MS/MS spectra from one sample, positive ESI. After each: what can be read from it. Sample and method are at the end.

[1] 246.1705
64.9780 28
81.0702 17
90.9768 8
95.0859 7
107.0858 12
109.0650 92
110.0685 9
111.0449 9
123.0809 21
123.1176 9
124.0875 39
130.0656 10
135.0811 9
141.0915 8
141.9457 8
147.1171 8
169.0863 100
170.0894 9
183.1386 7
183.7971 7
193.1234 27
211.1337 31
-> Ion C12H24NO4+, likely [M+NH4]+ of C12H20O4; structure open. Confidence 0.93. tR 3.0 min.

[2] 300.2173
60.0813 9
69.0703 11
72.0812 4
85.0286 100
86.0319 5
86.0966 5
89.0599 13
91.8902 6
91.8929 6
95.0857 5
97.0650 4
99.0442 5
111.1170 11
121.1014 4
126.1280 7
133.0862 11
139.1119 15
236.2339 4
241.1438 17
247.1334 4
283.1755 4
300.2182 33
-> [M+H]+ of CAR 9:1, C16H29NO4 (rule-based lipid annotation). Double-bond position and branching are not determined. tR 3.4 min.

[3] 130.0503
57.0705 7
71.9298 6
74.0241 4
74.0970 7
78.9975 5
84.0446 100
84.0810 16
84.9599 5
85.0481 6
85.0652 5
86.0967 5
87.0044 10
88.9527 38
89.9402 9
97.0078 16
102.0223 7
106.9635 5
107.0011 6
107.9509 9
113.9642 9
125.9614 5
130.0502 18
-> Ion formula C5H8NO3+; adduct and structure open. May be an in-source fragment. Confidence 0.93. tR 2.0 min.

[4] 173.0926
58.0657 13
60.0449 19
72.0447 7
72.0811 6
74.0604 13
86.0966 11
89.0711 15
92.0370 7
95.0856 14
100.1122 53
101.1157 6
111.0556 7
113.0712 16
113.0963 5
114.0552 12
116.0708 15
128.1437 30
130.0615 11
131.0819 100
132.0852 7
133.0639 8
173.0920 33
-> Ion formula C7H13N2O3+; adduct and structure open. Confidence 0.98. tR 8.2 min.

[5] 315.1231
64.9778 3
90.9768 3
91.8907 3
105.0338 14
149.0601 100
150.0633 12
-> Ion formula C18H19O5+; adduct and structure open. May be an in-source fragment. Confidence 0.90. tR 6.2 min.

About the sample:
Organism: Homo sapiens
MS platform: Q Exactive
Study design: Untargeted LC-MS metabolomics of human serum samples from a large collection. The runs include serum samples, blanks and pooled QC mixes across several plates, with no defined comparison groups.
Material: serum
Project: U19 T1000 Serum Untargeted Metabolomics
